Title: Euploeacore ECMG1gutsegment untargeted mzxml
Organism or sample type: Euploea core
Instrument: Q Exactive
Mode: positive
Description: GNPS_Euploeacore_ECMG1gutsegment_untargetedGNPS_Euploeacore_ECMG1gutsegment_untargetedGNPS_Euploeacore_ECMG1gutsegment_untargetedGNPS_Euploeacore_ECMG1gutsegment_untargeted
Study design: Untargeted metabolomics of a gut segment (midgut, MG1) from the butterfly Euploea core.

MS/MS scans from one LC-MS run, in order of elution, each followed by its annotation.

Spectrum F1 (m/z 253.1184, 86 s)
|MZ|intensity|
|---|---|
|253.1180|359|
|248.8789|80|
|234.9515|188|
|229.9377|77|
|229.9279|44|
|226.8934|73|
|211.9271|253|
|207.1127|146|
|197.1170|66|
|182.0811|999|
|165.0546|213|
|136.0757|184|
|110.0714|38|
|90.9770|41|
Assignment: Likely formula C12H16N2O4 ([M+H]+, ion C12H17N2O4+). Confidence 0.98.
Peaks: m/z 253.1180 C12H17N2O4+ precursor; m/z 207.1127 C11H15N2O2+ loss of CH2O2; m/z 197.1170 C11H17O3+ loss of CN2O; m/z 182.0811 C9H12NO3+ loss of C3H5NO; m/z 165.0546 C9H9O3+ loss of C3H8N2O; m/z 136.0757 C8H10NO+ loss of C4H7NO3
Structure candidates for C12H16N2O4 [M+H]+, most likely first: 44% CC(N)C(=O)NC(Cc1ccc(O)cc1)C(=O)O; 5% CC(N)C(=O)NC(Cc1cccc(O)c1)C(=O)O; 4% CNCC(=O)NC(Cc1ccc(O)cc1)C(=O)O; 47% something else

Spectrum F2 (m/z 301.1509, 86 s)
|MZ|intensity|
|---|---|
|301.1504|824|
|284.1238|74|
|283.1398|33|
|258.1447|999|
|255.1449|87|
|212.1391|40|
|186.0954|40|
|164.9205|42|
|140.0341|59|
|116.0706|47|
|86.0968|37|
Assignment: Likely formula C12H20N4O5 ([M+H]+, ion C12H21N4O5+). Confidence 0.72.
Peaks: m/z 301.1504 C12H21N4O5+ precursor; m/z 284.1238 C12H18N3O5+ loss of NH3; m/z 258.1447 C11H20N3O4+ loss of HNCO; m/z 255.1449 C11H19N4O3+ loss of CH2O2; m/z 212.1391 C10H18N3O2+ loss of C2H3NO3; m/z 140.0341 C6H6NO3+ loss of C6H15N3O2; m/z 116.0706 C5H10NO2+ loss of C7H11N3O3

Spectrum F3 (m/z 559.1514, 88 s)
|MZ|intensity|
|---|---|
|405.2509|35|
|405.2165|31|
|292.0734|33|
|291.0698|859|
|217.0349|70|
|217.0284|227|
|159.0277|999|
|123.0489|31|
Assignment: Composition C20H24N8NaO10+; not identified further. Confidence 0.99.
Peaks: m/z 159.0277 C5H4N4NaO+

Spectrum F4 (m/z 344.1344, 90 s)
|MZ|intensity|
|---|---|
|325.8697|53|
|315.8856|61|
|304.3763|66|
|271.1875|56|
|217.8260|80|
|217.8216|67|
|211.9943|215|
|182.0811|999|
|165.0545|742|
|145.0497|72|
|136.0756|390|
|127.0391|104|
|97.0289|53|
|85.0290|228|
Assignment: Composition C15H22NO8+; not identified further. Confidence 1.00.
Peaks: m/z 182.0811 C9H12NO3+ loss of C6H10O5; m/z 165.0545 C9H9O3+ loss of C6H13NO5; m/z 145.0497 C6H9O4+ loss of C9H13NO4; m/z 136.0756 C8H10NO+; m/z 127.0391 C6H7O3+; m/z 97.0289 C5H5O2+; m/z 85.0290 C4H5O2+

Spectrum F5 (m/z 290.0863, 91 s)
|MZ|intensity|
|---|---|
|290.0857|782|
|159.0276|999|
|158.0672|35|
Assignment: Likely formula C10H13N5O4 ([M+Na]+, ion C10H13N5NaO4+). Confidence 0.98.
Peaks: m/z 290.0857 C10H13N5NaO4+ precursor; m/z 159.0276 C5H4N4NaO+ loss of C5H9NO3

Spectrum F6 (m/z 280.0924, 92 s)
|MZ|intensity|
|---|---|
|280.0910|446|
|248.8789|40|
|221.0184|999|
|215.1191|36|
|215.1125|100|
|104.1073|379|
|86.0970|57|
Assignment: [M+Na]+ of C8H20NO6P: Glycero-3-phosphocholine, C[N+](C)(C)CCOP(=O)([O-])OCC(O)CO. Confidence 0.95.
Peaks: m/z 280.0910 C8H20NNaO6P+ precursor; m/z 221.0184 C5H11NaO6P+ (piece *CCOP(=O)([O-])OCC(O)CO); m/z 104.1073 C5H14NO+ choline; m/z 86.0970 C5H12N+ loss of C3H8NaO6P
Structure candidates for C8H20NO6P [M+Na]+, most likely first: 95% Glycero-3-phosphocholine, C[N+](C)(C)CCOP(=O)([O-])OCC(O)CO; 5% something else

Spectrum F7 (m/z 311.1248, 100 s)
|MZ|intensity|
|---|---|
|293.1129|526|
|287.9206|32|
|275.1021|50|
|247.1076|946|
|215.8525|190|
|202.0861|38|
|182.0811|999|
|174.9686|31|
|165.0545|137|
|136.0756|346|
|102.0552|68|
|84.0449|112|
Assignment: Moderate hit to alpha-Glutamyl-Tyrosine, NC(CCC(=O)O)C(O)=NC(Cc1ccc(O)cc1)C(=O)O; C14H18N2O6 as [M+H]+. The formula is firmer than the structure.
Peaks: m/z 293.1129 C14H17N2O5+ loss of H2O; m/z 247.1076 C13H15N2O3+ loss of CH2O2 + H2O; m/z 202.0861 C12H12NO2+ loss of C2H7NO4; m/z 182.0811 C9H12NO3+ loss of C5H7NO3; m/z 165.0545 C9H9O3+ loss of C5H10N2O3; m/z 136.0756 C8H10NO+ loss of C6H9NO5; m/z 102.0552 C4H8NO2+; m/z 84.0449 C4H6NO+

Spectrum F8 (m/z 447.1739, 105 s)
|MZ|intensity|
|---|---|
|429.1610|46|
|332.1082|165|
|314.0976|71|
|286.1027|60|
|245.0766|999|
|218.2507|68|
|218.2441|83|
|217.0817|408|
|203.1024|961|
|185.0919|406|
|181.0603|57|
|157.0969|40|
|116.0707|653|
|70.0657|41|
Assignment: Likely formula C17H26N4O10 ([M+H]+, ion C17H27N4O10+). Class: Polypeptides. Confidence 0.96.
Peaks: m/z 429.1610 C17H25N4O9+ loss of H2O; m/z 332.1082 C12H18N3O8+ loss of C5H9NO2; m/z 314.0976 C12H16N3O7+ loss of C5H11NO3; m/z 286.1027 C11H16N3O6+ loss of C6H11NO4; m/z 245.0766 C9H13N2O6+; m/z 217.0817 C8H13N2O5+; m/z 203.1024 C8H15N2O4+; m/z 185.0919 C8H13N2O3+; m/z 181.0603 C8H9N2O3+; m/z 157.0969 C7H13N2O2+; m/z 116.0707 C5H10NO2+; m/z 70.0657 C4H8N+
Structure candidates for C17H26N4O10 [M+H]+, most likely first: 10% NC(CC(=O)O)C(=O)NC(CCC(=O)O)C(=O)NC(CO)C(=O)N1CCCC1C(=O)O (in silico); 6% NC(CCC(=O)O)C(=O)NC(CC(=O)O)C(=O)NC(CO)C(=O)N1CCCC1C(=O)O (in silico); 84% something else

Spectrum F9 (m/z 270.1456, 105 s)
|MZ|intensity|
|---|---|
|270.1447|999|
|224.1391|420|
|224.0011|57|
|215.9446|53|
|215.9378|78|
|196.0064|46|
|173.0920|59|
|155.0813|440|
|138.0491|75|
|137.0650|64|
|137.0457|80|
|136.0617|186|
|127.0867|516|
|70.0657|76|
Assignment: Likely formula C12H19N3O4 ([M+H]+, ion C12H20N3O4+). Confidence 0.97.
Peaks: m/z 270.1447 C12H20N3O4+ precursor; m/z 224.1391 C11H18N3O2+ loss of CH2O2; m/z 173.0920 C7H13N2O3+ loss of C5H7NO; m/z 155.0813 C7H11N2O2+ loss of C5H9NO2; m/z 127.0867 C6H11N2O+ loss of C6H9NO3; m/z 70.0657 C4H8N+
Structure candidates for C12H19N3O4 [M+H]+, most likely first: 30% Gly-Pro-Pro, NCC(=O)N1CCCC1C(=O)N1CCCC1C(=O)O; 4% Pro-Gly-Pro, O=C(NCC(=O)N1CCCC1C(=O)O)C1CCCN1; 66% something else

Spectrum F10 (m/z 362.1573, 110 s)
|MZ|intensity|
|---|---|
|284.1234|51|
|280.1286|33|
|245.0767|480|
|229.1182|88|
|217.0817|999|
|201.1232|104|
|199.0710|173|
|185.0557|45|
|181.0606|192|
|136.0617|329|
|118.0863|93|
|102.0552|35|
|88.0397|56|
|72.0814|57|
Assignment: Likely formula C14H23N3O8 ([M+H]+, ion C14H24N3O8+). Confidence 0.94.
Peaks: m/z 284.1234 C12H18N3O5+ loss of C2H6O3; m/z 245.0767 C9H13N2O6+ loss of C5H11NO2; m/z 229.1182 C10H17N2O4+ loss of C4H7NO4; m/z 217.0817 C8H13N2O5+ loss of C6H11NO3; m/z 201.1232 C9H17N2O3+ loss of C5H7NO5; m/z 199.0710 C8H11N2O4+ loss of C6H13NO4; m/z 185.0557 C7H9N2O4+ loss of C7H15NO4; m/z 181.0606 C8H9N2O3+ loss of C6H15NO5; m/z 118.0863 C5H12NO2+; m/z 88.0397 C3H6NO2+; m/z 72.0814 C4H10N+
Structure candidates for C14H23N3O8 [M+H]+, most likely first: 48% Asp-Glu-Val, CC(C)C(NC(=O)C(CCC(=O)O)NC(=O)C(N)CC(=O)O)C(=O)O; 52% something else

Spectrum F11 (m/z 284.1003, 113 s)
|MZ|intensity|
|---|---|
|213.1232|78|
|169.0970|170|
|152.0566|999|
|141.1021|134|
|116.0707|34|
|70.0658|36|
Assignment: Likely formula C10H13N5O5 ([M+H]+, ion C10H14N5O5+). Class: Purine nucleosides. Confidence 0.92.
Peaks: m/z 169.0970 C8H13N2O2+ loss of C2HN3O3; m/z 152.0566 C5H6N5O+ loss of C5H8O4; m/z 141.1021 C7H13N2O+ loss of C3HN3O4
Structure candidates for C10H13N5O5 [M+H]+, most likely first: 17% Guanosine, Nc1nc2c(ncn2C2OC(CO)C(O)C2O)c(=O)[nH]1; 4% Crotonoside, Nc1nc(O)nc2c1ncn2C1OC(CO)C(O)C1O; 79% something else

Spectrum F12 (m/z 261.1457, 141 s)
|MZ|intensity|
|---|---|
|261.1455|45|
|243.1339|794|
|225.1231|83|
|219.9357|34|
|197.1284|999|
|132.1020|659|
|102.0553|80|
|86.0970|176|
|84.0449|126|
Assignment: Likely formula C11H20N2O5 ([M+H]+, ion C11H21N2O5+). Class: Carboxylic acids and derivatives. Confidence 0.98.
Peaks: m/z 261.1455 C11H21N2O5+ precursor; m/z 243.1339 C11H19N2O4+ loss of H2O; m/z 225.1231 C11H17N2O3+ loss of 2 H2O; m/z 197.1284 C10H17N2O2+ loss of CH2O2 + H2O; m/z 132.1020 C6H14NO2+ loss of C5H7NO3; m/z 102.0553 C4H8NO2+ loss of C7H13NO3; m/z 86.0970 C5H12N+ loss of C6H9NO5; m/z 84.0449 C4H6NO+ loss of C7H15NO4
Structure candidates for C11H20N2O5 [M+H]+, most likely first: 34% Glu-Leu, CC(C)CC(NC(=O)C(N)CCC(=O)O)C(=O)O; 5% glutamylisoleucine, CCC(C)C(NC(=O)C(N)CCC(=O)O)C(=O)O; 61% something else

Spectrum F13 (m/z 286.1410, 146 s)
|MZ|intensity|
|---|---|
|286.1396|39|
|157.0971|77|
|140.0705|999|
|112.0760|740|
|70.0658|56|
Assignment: Likely formula C12H19N3O5 ([M+H]+, ion C12H20N3O5+). Confidence 0.99.
Peaks: m/z 286.1396 C12H20N3O5+ precursor; m/z 157.0971 C7H13N2O2+ loss of C5H7NO3; m/z 140.0705 C7H10NO2+ loss of C5H10N2O3; m/z 112.0760 C6H10NO+ loss of C6H10N2O4; m/z 70.0658 C4H8N+
Structure candidates for C12H19N3O5 [M+H]+, most likely first: 15% CC(=O)N1CCCC1C(=O)NC(CCC(N)=O)C(=O)O (in silico); 85% something else

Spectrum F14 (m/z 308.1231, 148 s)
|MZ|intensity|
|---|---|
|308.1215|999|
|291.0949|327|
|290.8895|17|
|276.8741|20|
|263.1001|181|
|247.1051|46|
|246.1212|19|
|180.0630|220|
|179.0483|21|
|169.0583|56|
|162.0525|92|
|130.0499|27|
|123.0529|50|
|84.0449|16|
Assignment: Likely formula C12H19N3O5 ([M+Na]+, ion C12H19N3NaO5+). Confidence 0.98.
Peaks: m/z 308.1215 C12H19N3NaO5+ precursor; m/z 291.0949 C12H16N2NaO5+ loss of NH3; m/z 263.1001 C11H16N2NaO4+ loss of CH3NO; m/z 247.1051 C11H16N2NaO3+ loss of CH3NO2; m/z 246.1212 C11H17N3NaO2+ loss of CH2O3; m/z 180.0630 C7H11NNaO3+ loss of C5H8N2O2; m/z 169.0583 C5H10N2NaO3+ loss of C7H9NO2; m/z 162.0525 C7H9NNaO2+ loss of C5H10N2O3; m/z 130.0499 C5H8NO3+ loss of C7H11N2NaO2; m/z 123.0529 C4H8N2NaO+ loss of C8H11NO4; m/z 84.0449 C4H6NO+
Structure candidates for C12H19N3O5 [M+Na]+, most likely first: 20% CC(=O)N1CCCC1C(=O)NC(CCC(N)=O)C(=O)O (in silico); 80% something else

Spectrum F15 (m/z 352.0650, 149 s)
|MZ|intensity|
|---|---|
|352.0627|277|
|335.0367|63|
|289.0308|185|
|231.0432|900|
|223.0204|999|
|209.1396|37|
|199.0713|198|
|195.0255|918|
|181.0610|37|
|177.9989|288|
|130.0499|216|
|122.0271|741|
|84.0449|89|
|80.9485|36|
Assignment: Composition C11H18N3O6S2+; not identified further. Class: Carboxylic acids and derivatives. Confidence 0.99.
Peaks: m/z 352.0627 C11H18N3O6S2+ precursor; m/z 335.0367 C11H15N2O6S2+ loss of NH3; m/z 289.0308 C10H13N2O4S2+ loss of CH5NO2; m/z 231.0432 C8H11N2O4S+ loss of C3H7NO2S; m/z 223.0204 C6H11N2O3S2+ loss of C5H7NO3; m/z 199.0713 C8H11N2O4+ loss of C3H7NO2S2; m/z 195.0255 C5H11N2O2S2+ loss of C6H7NO4; m/z 177.9989 C5H8NO2S2+ loss of C6H10N2O4; m/z 130.0499 C5H8NO3+; m/z 122.0271 C3H8NO2S+; m/z 84.0449 C4H6NO+
Structure candidates, most likely first: 18% NC(CCC(=O)NC(CSSCC(N)C(=O)O)C(=O)O)C(=O)O as [M+H-H2O]+; 8% NC(CCC(=O)NC1CSSCC(C(=O)O)NC1=O)C(=O)O as [M+H]+; 74% something else

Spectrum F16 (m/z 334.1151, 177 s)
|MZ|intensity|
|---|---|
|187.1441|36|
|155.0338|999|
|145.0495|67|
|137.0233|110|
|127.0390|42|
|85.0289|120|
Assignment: Likely formula C13H16O9 ([M+NH4]+, ion C13H20NO9+). Confidence 0.97.
Peaks: m/z 155.0338 C7H7O4+ loss of C6H13NO5; m/z 145.0495 C6H9O4+ loss of C7H11NO5; m/z 137.0233 C7H5O3+ loss of C6H15NO6; m/z 127.0390 C6H7O3+; m/z 85.0289 C4H5O2+
Structure candidates for C13H16O9 [M+NH4]+, most likely first: 4% 2,3-dihydroxybenzoic acid 3-O-glucoside, O=C(O)c1cccc(OC2OC(CO)C(O)C(O)C2O)c1O; 3% 2,5-dihydroxybenzoic acid 2-O-glucoside, O=C(O)c1cc(O)ccc1OC1OC(CO)C(O)C(O)C1O; 3% gentisic acid 5-O-beta-glucoside, O=C(O)c1cc(OC2OC(CO)C(O)C(O)C2O)ccc1O; 90% something else

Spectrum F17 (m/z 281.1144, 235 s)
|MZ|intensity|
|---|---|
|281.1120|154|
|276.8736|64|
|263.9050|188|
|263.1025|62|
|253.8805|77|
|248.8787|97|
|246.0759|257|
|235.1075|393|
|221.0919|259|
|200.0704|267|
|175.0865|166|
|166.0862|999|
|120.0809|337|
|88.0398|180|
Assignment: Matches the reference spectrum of Asp-Phe. Formula C13H16N2O5, ion [M+H]+, structure NC(CC(=O)O)C(O)=NC(Cc1ccccc1)C(=O)O.
Peaks: m/z 281.1120 C13H17N2O5+ precursor; m/z 263.1025 C13H15N2O4+ loss of H2O; m/z 246.0759 C13H12NO4+ loss of H2O + NH3; m/z 235.1075 C12H15N2O3+ loss of CH2O2; m/z 221.0919 C11H13N2O3+ (piece *C(N)C(O)=NC(Cc1ccccc1)C(=O)O); m/z 200.0704 C12H10NO2+ loss of CH7NO3; m/z 175.0865 C10H11N2O+ loss of C3H6O4; m/z 166.0862 C9H12NO2+ loss of C4H5NO3; m/z 120.0809 C8H10N+ phenylalanine immonium; m/z 88.0398 C3H6NO2+ loss of C10H11NO3

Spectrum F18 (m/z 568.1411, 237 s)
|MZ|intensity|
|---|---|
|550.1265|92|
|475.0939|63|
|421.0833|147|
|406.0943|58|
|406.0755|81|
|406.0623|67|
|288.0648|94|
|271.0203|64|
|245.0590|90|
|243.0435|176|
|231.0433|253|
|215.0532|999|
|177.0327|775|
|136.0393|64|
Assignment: Best formula C25H19F2N7O7 as [M+H]+; not identified further.
Peaks: m/z 550.1265 C25H18F2N7O6+ loss of H2O; m/z 136.0393 C7H6NO2+

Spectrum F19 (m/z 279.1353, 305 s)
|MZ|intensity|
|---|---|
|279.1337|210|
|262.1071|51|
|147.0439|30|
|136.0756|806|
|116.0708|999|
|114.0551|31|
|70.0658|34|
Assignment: [M+H]+ of tyrosyl-proline (C14H18N2O4); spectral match. NC(Cc1ccc(O)cc1)C(=O)N1CCCC1C(=O)O.
Peaks: m/z 279.1337 C14H19N2O4+ precursor; m/z 262.1071 C14H16NO4+ loss of NH3; m/z 147.0439 C9H7O2+ loss of C5H12N2O2; m/z 136.0756 C8H10NO+ tyrosine immonium; m/z 116.0708 C5H10NO2+ (piece *N1CCCC1C(=O)O); m/z 114.0551 C5H8NO2+ (piece *N1CCCC1C(=O)O); m/z 70.0658 C4H8N+ pyrrolinium (proline/pyrrolidine immonium)

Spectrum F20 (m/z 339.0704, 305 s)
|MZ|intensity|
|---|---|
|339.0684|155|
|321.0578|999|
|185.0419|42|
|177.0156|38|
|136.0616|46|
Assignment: Likely formula C13H16O9 ([M+Na]+, ion C13H16NaO9+). Confidence 0.97.
Peaks: m/z 339.0684 C13H16NaO9+ precursor; m/z 321.0578 C13H14NaO8+ loss of H2O; m/z 185.0419 C6H10NaO5+ loss of C7H6O4
